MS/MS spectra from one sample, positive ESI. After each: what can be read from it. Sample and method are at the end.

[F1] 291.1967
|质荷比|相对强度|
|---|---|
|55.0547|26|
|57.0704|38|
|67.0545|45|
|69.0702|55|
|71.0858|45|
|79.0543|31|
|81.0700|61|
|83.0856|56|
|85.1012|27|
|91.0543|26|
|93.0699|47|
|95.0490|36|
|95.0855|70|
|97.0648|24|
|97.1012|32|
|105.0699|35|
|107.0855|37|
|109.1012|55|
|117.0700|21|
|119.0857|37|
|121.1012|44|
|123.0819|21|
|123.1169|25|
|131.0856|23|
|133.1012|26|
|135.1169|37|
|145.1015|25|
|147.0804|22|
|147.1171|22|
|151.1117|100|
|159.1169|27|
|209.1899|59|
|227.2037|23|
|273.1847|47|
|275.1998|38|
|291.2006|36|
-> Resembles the [M+H]+ spectrum of FA 18:4 (m/z 277.2162); the precursor differs by +O -H2. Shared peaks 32, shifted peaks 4. Ion C18H27O3+, neutral C18H26O3. Most simply CH2 oxidized to a carbonyl, position undetermined. The scaffold is a hypothesis. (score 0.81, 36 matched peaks). RT 307 s.
Annotated peaks: m/z 273.1847 C18H25O2+ loss of H2O | m/z 159.1169 C12H15+ | m/z 151.1117 C10H15O+ | m/z 147.1171 C11H15+ | m/z 147.0804 C10H11O+ | m/z 145.1015 C11H13+ | m/z 135.1169 C10H15+ | m/z 133.1012 C10H13+ | m/z 131.0856 C10H11+ | m/z 123.1169 C9H15+ | m/z 121.1012 C9H13+ | m/z 119.0857 C9H11+ | m/z 117.0700 C9H9+ | m/z 109.1012 C8H13+ | m/z 107.0855 C8H11+ | m/z 105.0699 C8H9+ | m/z 97.0648 C6H9O+ | m/z 95.0855 C7H11+ | m/z 95.0490 C6H7O+ | m/z 93.0699 C7H9+ | m/z 91.0543 C7H7+ | m/z 85.1012 C6H13+ | m/z 83.0856 C6H11+ | m/z 81.0700 C6H9+ | m/z 79.0543 C6H7+ | m/z 71.0858 C5H11+ | m/z 69.0702 C5H9+ | m/z 67.0545 C5H7+ | m/z 57.0704 C4H9+ | m/z 55.0547 C4H7+

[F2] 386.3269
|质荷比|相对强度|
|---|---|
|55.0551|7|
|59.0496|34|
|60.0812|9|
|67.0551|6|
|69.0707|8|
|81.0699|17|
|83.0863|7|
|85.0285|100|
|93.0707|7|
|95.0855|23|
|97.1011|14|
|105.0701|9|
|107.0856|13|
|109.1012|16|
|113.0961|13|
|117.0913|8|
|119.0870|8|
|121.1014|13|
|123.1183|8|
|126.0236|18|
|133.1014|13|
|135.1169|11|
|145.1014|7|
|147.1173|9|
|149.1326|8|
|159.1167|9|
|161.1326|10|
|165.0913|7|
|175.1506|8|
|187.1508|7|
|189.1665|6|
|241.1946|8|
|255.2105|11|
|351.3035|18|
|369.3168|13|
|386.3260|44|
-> Composition C22H44NO4+; not identified further. Class: Fatty Acyls. Estimated probability 0.99. RT 309 s.
Annotated peaks: m/z 386.3260 C22H44NO4+ precursor | m/z 255.2105 C19H27+ | m/z 165.0913 C10H13O2+ | m/z 161.1326 C12H17+ | m/z 159.1167 C12H15+ | m/z 149.1326 C11H17+ | m/z 147.1173 C11H15+ | m/z 145.1014 C11H13+ | m/z 135.1169 C10H15+ | m/z 133.1014 C10H13+ | m/z 121.1014 C9H13+ | m/z 117.0913 C6H13O2+ | m/z 113.0961 C7H13O+ | m/z 109.1012 C8H13+ | m/z 107.0856 C8H11+ | m/z 105.0701 C8H9+ | m/z 97.1011 C7H13+ | m/z 95.0855 C7H11+ | m/z 93.0707 C7H9+ | m/z 85.0285 C4H5O2+ | m/z 83.0863 C6H11+ | m/z 81.0699 C6H9+ | m/z 69.0707 C5H9+ | m/z 67.0551 C5H7+ | m/z 60.0812 C3H10N+ | m/z 59.0496 C3H7O+ | m/z 55.0551 C4H7+

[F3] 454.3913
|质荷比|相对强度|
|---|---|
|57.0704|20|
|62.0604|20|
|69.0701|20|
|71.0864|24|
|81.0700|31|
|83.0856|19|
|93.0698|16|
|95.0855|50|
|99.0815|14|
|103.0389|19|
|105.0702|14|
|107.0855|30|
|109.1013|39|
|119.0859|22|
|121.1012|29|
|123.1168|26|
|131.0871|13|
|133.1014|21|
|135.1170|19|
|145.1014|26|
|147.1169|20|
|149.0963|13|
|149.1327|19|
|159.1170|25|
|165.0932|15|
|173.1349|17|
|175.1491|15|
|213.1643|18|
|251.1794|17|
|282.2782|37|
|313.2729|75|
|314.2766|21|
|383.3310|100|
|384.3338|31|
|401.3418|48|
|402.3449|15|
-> Composition C27H52NO4+; not identified further. Class: Steroids and steroid derivatives. Estimated probability 1.00. RT 310 s.
Annotated peaks: m/z 401.3418 C27H45O2+ loss of 2 H2O + NH3 | m/z 383.3310 C27H43O+ loss of H9NO3 | m/z 313.2729 C19H37O3+ | m/z 282.2782 C18H36NO+ | m/z 213.1643 C16H21+ | m/z 175.1491 C13H19+ | m/z 159.1170 C12H15+ | m/z 149.1327 C11H17+ | m/z 149.0963 C10H13O+ | m/z 147.1169 C11H15+ | m/z 145.1014 C11H13+ | m/z 135.1170 C10H15+ | m/z 133.1014 C10H13+ | m/z 123.1168 C9H15+ | m/z 121.1012 C9H13+ | m/z 119.0859 C9H11+ | m/z 109.1013 C8H13+ | m/z 107.0855 C8H11+ | m/z 105.0702 C8H9+ | m/z 103.0389 C4H7O3+ | m/z 99.0815 C6H11O+ | m/z 95.0855 C7H11+ | m/z 93.0698 C7H9+ | m/z 83.0856 C6H11+ | m/z 81.0700 C6H9+ | m/z 71.0864 C5H11+ | m/z 69.0701 C5H9+ | m/z 57.0704 C4H9+

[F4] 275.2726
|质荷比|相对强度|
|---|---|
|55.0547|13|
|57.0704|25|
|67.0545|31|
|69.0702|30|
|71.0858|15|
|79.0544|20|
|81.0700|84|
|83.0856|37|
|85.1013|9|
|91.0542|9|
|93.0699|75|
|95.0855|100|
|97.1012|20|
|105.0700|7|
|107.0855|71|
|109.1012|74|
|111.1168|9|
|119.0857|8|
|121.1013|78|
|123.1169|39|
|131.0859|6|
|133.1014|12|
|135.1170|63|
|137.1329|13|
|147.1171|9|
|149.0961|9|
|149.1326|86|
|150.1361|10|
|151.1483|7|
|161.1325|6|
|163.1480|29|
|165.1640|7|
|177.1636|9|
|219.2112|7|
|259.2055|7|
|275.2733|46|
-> Composition C20H35+; not identified further. Estimated probability 0.97. RT 311 s.
Annotated peaks: m/z 275.2733 C20H35+ precursor | m/z 219.2112 C16H27+ loss of C4H8 | m/z 177.1636 C13H21+ loss of C7H14 | m/z 165.1640 C12H21+ | m/z 163.1480 C12H19+ | m/z 161.1325 C12H17+ | m/z 151.1483 C11H19+ | m/z 149.1326 C11H17+ | m/z 147.1171 C11H15+ | m/z 137.1329 C10H17+ | m/z 135.1170 C10H15+ | m/z 133.1014 C10H13+ | m/z 123.1169 C9H15+ | m/z 121.1013 C9H13+ | m/z 119.0857 C9H11+ | m/z 111.1168 C8H15+ | m/z 109.1012 C8H13+ | m/z 107.0855 C8H11+ | m/z 105.0700 C8H9+ | m/z 97.1012 C7H13+ | m/z 95.0855 C7H11+ | m/z 93.0699 C7H9+ | m/z 91.0542 C7H7+ | m/z 85.1013 C6H13+ | m/z 83.0856 C6H11+ | m/z 81.0700 C6H9+ | m/z 79.0544 C6H7+ | m/z 71.0858 C5H11+ | m/z 69.0702 C5H9+ | m/z 67.0545 C5H7+ | m/z 57.0704 C4H9+ | m/z 55.0547 C4H7+

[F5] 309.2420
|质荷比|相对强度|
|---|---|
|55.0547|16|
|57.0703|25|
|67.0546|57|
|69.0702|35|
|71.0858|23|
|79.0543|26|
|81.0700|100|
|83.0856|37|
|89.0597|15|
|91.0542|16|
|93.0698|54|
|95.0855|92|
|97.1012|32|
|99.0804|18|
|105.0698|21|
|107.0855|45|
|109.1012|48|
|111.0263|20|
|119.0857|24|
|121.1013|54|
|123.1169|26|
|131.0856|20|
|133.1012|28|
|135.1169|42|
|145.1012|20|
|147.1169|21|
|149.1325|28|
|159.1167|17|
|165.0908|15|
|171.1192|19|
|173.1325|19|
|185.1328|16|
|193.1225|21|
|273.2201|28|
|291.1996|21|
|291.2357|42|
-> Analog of FA 20:3; mass difference +1.9793, +O -CH2. (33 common, 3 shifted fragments) So [M+H]+ of C19H32O3. The scaffold is a hypothesis. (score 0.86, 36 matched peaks). RT 314 s.
Annotated peaks: m/z 273.2201 C19H29O+ loss of 2 H2O | m/z 165.0908 C10H13O2+ | m/z 159.1167 C12H15+ | m/z 149.1325 C11H17+ | m/z 147.1169 C11H15+ | m/z 145.1012 C11H13+ | m/z 135.1169 C10H15+ | m/z 133.1012 C10H13+ | m/z 131.0856 C10H11+ | m/z 123.1169 C9H15+ | m/z 121.1013 C9H13+ | m/z 119.0857 C9H11+ | m/z 109.1012 C8H13+ | m/z 107.0855 C8H11+ | m/z 105.0698 C8H9+ | m/z 99.0804 C6H11O+ | m/z 97.1012 C7H13+ | m/z 95.0855 C7H11+ | m/z 93.0698 C7H9+ | m/z 91.0542 C7H7+ | m/z 83.0856 C6H11+ | m/z 81.0700 C6H9+ | m/z 79.0543 C6H7+ | m/z 71.0858 C5H11+ | m/z 69.0702 C5H9+ | m/z 67.0546 C5H7+ | m/z 57.0703 C4H9+ | m/z 55.0547 C4H7+

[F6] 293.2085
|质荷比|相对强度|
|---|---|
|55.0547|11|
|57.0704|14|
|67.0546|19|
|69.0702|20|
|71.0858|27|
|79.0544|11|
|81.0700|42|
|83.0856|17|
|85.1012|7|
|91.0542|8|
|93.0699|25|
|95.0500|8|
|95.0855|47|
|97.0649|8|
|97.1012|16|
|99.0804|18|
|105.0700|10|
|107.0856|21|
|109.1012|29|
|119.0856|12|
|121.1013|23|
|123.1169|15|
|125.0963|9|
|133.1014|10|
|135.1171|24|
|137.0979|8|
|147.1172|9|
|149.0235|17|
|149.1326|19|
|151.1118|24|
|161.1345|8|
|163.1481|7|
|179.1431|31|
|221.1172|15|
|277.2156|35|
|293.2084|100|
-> Composition C16H30NaO3+; not identified further. Another ion of the same compound would help confirm this. Estimated probability 0.96. RT 318 s.
Annotated peaks: m/z 293.2084 C16H30NaO3+ precursor | m/z 179.1431 C12H19O+ | m/z 163.1481 C12H19+ | m/z 151.1118 C10H15O+ | m/z 149.1326 C11H17+ | m/z 147.1172 C11H15+ | m/z 135.1171 C10H15+ | m/z 133.1014 C10H13+ | m/z 125.0963 C8H13O+ | m/z 123.1169 C9H15+ | m/z 121.1013 C9H13+ | m/z 119.0856 C9H11+ | m/z 109.1012 C8H13+ | m/z 107.0856 C8H11+ | m/z 105.0700 C8H9+ | m/z 99.0804 C6H11O+ | m/z 97.1012 C7H13+ | m/z 97.0649 C6H9O+ | m/z 95.0855 C7H11+ | m/z 95.0500 C6H7O+ | m/z 93.0699 C7H9+ | m/z 91.0542 C7H7+ | m/z 85.1012 C6H13+ | m/z 83.0856 C6H11+ | m/z 81.0700 C6H9+ | m/z 79.0544 C6H7+ | m/z 71.0858 C5H11+ | m/z 69.0702 C5H9+ | m/z 67.0546 C5H7+ | m/z 57.0704 C4H9+ | m/z 55.0547 C4H7+

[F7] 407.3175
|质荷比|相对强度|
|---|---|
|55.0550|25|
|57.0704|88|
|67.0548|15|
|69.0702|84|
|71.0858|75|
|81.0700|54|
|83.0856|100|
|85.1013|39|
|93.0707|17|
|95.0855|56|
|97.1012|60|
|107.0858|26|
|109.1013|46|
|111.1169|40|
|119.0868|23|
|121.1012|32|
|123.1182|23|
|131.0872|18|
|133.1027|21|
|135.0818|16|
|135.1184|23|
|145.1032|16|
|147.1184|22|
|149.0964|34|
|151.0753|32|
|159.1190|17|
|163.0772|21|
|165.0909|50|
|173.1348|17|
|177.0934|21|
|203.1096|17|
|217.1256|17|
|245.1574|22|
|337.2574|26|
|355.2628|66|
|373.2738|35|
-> Tentative composition C25H43O4+. Estimated probability 0.69. RT 322 s.
Annotated peaks: m/z 373.2738 C24H37O3+ loss of CH6O | m/z 355.2628 C24H35O2+ loss of CH8O2 | m/z 165.0909 C10H13O2+ | m/z 151.0753 C9H11O2+ | m/z 149.0964 C10H13O+ | m/z 121.1012 C9H13+ | m/z 111.1169 C8H15+ | m/z 109.1013 C8H13+ | m/z 107.0858 C8H11+ | m/z 97.1012 C7H13+ | m/z 95.0855 C7H11+ | m/z 93.0707 C7H9+ | m/z 85.1013 C6H13+ | m/z 83.0856 C6H11+ | m/z 81.0700 C6H9+ | m/z 71.0858 C5H11+ | m/z 69.0702 C5H9+ | m/z 67.0548 C5H7+ | m/z 57.0704 C4H9+ | m/z 55.0550 C4H7+

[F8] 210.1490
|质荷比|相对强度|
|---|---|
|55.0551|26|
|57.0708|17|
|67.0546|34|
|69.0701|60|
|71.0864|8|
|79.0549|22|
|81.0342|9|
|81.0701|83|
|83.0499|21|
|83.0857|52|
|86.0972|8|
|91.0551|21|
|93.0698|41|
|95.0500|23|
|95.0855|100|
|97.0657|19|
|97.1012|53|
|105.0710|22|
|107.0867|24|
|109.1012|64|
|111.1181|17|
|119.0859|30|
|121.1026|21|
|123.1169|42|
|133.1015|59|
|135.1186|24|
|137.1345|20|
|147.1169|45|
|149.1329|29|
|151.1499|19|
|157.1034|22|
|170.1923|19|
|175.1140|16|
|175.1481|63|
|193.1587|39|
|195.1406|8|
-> Composition C12H20NO2+; not identified further. Estimated probability 1.00. RT 323 s.
Annotated peaks: m/z 149.1329 C11H17+ loss of CH3NO2 | m/z 147.1169 C11H15+ loss of CH5NO2 | m/z 133.1015 C10H13+ loss of C2H7NO2 | m/z 123.1169 C9H15+ loss of C3H5NO2 | m/z 119.0859 C9H11+ loss of C3H9NO2 | m/z 109.1012 C8H13+ | m/z 97.1012 C7H13+ | m/z 97.0657 C6H9O+ | m/z 95.0855 C7H11+ | m/z 95.0500 C6H7O+ | m/z 93.0698 C7H9+ | m/z 91.0551 C7H7+ | m/z 86.0972 C5H12N+ | m/z 83.0857 C6H11+ | m/z 83.0499 C5H7O+ | m/z 81.0701 C6H9+ | m/z 81.0342 C5H5O+ | m/z 79.0549 C6H7+ | m/z 71.0864 C5H11+ | m/z 69.0701 C5H9+ | m/z 67.0546 C5H7+ | m/z 57.0708 C4H9+ | m/z 55.0551 C4H7+

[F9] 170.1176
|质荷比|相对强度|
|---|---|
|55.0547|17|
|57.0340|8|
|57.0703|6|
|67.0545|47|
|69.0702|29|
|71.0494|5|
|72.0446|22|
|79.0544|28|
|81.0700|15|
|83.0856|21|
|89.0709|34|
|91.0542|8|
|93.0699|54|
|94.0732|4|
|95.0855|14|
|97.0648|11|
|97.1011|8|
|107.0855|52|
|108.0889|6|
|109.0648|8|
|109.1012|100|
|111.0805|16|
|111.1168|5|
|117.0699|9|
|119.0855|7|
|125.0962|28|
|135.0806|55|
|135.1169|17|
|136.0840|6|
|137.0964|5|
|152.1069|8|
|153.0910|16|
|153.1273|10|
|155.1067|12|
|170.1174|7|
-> Tentative composition C9H16NO2+. Estimated probability 0.87. RT 330 s.
Annotated peaks: m/z 170.1174 C9H16NO2+ precursor | m/z 153.0910 C9H13O2+ loss of NH3 | m/z 152.1069 C9H14NO+ loss of H2O | m/z 135.0806 C9H11O+ loss of H2O + NH3 | m/z 125.0962 C8H13O+ loss of CH3NO | m/z 117.0699 C9H9+ loss of 2 H2O + NH3 | m/z 111.1168 C8H15+ loss of CHNO2 | m/z 111.0805 C7H11O+ loss of C2H5NO | m/z 109.1012 C8H13+ loss of CH3NO2 | m/z 109.0648 C7H9O+ loss of C2H7NO | m/z 107.0855 C8H11+ loss of CH5NO2 | m/z 97.1011 C7H13+ loss of C2H3NO2 | m/z 97.0648 C6H9O+ loss of C3H7NO | m/z 95.0855 C7H11+ loss of C2H5NO2 | m/z 93.0699 C7H9+ loss of C2H7NO2 | m/z 91.0542 C7H7+ loss of C2H9NO2 | m/z 83.0856 C6H11+ loss of C3H5NO2 | m/z 81.0700 C6H9+ loss of C3H7NO2 | m/z 79.0544 C6H7+ loss of C3H9NO2 | m/z 72.0446 C3H6NO+ loss of C6H10O | m/z 71.0494 C4H7O+ loss of C5H9NO | m/z 69.0702 C5H9+ | m/z 67.0545 C5H7+ | m/z 57.0703 C4H9+ | m/z 57.0340 C3H5O+ | m/z 55.0547 C4H7+

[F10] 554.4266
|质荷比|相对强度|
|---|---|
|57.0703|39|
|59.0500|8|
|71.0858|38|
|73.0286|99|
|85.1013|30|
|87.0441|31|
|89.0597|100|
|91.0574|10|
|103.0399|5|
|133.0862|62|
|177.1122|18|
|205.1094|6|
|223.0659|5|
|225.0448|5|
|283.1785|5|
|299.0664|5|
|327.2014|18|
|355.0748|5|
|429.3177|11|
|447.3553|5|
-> Likely formula C28H56O9 ([M+NH4]+, ion C28H60NO9+). Estimated probability 0.95. RT 343 s.
Ranked candidates for C28H56O9 [M+NH4]+: CCCCCCCCCCCCCC(=O)OCCOCCOCCOCCOCCOCCOCCO, p=25% | something else, p=75%
Annotated peaks: m/z 327.2014 C14H31O8+ | m/z 177.1122 C8H17O4+ | m/z 133.0862 C6H13O3+ | m/z 103.0399 C4H7O3+ | m/z 89.0597 C4H9O2+ | m/z 87.0441 C4H7O2+ | m/z 85.1013 C6H13+ | m/z 73.0286 C3H5O2+ | m/z 71.0858 C5H11+ | m/z 59.0500 C3H7O+ | m/z 57.0703 C4H9+

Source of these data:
Sample origin: Mus musculus
Acquired on: Q-Exactive
Preparation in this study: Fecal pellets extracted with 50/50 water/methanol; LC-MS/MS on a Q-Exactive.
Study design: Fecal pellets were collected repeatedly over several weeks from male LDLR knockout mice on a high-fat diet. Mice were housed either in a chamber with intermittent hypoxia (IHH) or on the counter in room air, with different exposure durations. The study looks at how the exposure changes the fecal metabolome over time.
Cage: 12
Latitude and longitude as deposited: 32.84 N, 117.26 W
Dose: 4 weeks
Material: feces
Medium: high-fat diet
Time: collection 2
Genotype: LDLR knockout
Setting: On counter
Extract: 50/50 water/methanol
Treatment: room air control
Data set: Mouse Fecal Metabolites
